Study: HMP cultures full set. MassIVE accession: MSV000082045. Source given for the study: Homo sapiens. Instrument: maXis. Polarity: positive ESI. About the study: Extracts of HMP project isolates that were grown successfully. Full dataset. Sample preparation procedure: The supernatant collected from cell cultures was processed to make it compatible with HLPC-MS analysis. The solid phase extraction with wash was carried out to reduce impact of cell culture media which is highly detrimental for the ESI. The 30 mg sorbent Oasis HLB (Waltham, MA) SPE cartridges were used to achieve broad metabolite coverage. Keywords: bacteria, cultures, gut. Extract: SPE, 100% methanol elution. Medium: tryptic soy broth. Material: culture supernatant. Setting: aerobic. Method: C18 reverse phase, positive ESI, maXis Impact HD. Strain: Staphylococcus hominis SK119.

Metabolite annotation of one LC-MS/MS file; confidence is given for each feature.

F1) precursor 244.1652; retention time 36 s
84.0437 57 C4H6NO+
84.0799 200 C5H10N+
86.0969 125 C5H12N+
101.1070 24
110.0720 74
112.0745 23
116.0698 24
120.0561 23
120.0802 85
125.0707 129 C6H9N2O+
129.0752 27
129.1035 168
130.0677 25
130.0816 24
132.1040 29
138.0639 23
141.1017 57 C7H13N2O+
142.9210 22
147.1115 179 C6H15N2O2+ (loss of C5H7NO)
152.1440 24
153.0639 27
153.1026 22
156.0767 27
157.1017 32
175.1170 47
181.0585 38
181.0972 999 C9H13N2O2+ (loss of C2H9NO)
182.0994 84
185.0968 22
200.1762 23
209.1365 22
226.1561 132
227.1405 26
235.1191 25
242.1841 40
244.1653 490 C11H22N3O3+ (precursor)
Ion formula probably C11H22N3O3+. Estimated probability 0.79.

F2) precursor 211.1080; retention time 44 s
84.0812 332 C5H10N+
85.0387 456 C3H5N2O+
86.0953 228 C5H12N+
96.0804 122 C6H10N+
97.1020 71 C7H13+
98.0591 150 C5H8NO+
101.0326 104
101.1061 117
109.0755 127 C6H9N2+
110.0714 89
113.0352 111 C4H5N2O2+ (loss of C6H10O)
113.1072 629 C6H13N2+ (loss of C4H2O3)
114.0299 71
120.0804 210
123.0934 76
125.9863 150
129.1380 68
133.0278 68 C8H5O2+ (loss of C2H10N2O)
136.0743 84 C8H10NO+ (loss of C2H5NO2)
141.1012 999 C7H13N2O+ (loss of C3H2O2)
142.0987 101
147.1173 89
150.0984 66
152.1088 91
154.0738 139 C7H10N2O2+•
155.1187 137
159.0909 86
165.0500 81
165.1388 74
169.0960 532 C8H13N2O2+ (loss of C2H2O)
175.1147 117
175.1379 84
183.1480 132
187.1081 79
194.0900 71
211.1079 870 C10H15N2O3+ (precursor)
Ion formula C10H15N2O3+; adduct and structure open. Class: Carboxylic acids and derivatives. Possibly formed in the source. Estimated probability 0.99.

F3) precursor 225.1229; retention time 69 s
84.0449 332 C4H6NO+
84.0810 253 C5H10N+
85.0481 88
85.0629 65
86.0588 98 C4H8NO+
86.0962 629 C5H12N+
93.0645 62 C2H9N2O2+
95.0477 74 C6H7O+
100.0766 69
112.0822 60
113.1072 122 C6H13N2+
120.0785 134
126.0549 72 C6H8NO2+ (loss of C5H9NO)
130.0872 76
134.0950 404 C9H12N+ (loss of C2H5NO3)
135.0858 62
136.1095 76
138.0702 122
144.0811 999 C10H10N+ (loss of CH7NO3)
145.0729 91
153.0972 67
155.0651 81
161.1068 382 C10H13N2+ (loss of CH2O2 + H2O)
166.0366 67
169.1349 86
174.1338 79
175.0942 103
178.1015 88
179.1003 65
183.0410 67
197.1295 834
198.1332 237
201.0327 65
207.1131 96 C11H15N2O2+ (loss of H2O)
213.0887 67
225.1208 418 C11H17N2O3+ (precursor)
Ion formula C11H17N2O3+; adduct and structure open. Estimated probability 0.98.
Candidates for C11H18N2O4 [M+H-H2O]+, with the chance of each: Pyroglutamylleucine, CC(C)CC(NC(=O)C1CCC(=O)N1)C(=O)O (0.17); CC(C)CC1NC(=O)C(CCC(=O)O)NC1=O (0.06); 3-(5-butan-2-yl-3,6-dioxopiperazin-2-yl)propanoic acid, CCC(C)C1NC(=O)C(CCC(=O)O)NC1=O (0.04); not listed (0.73)
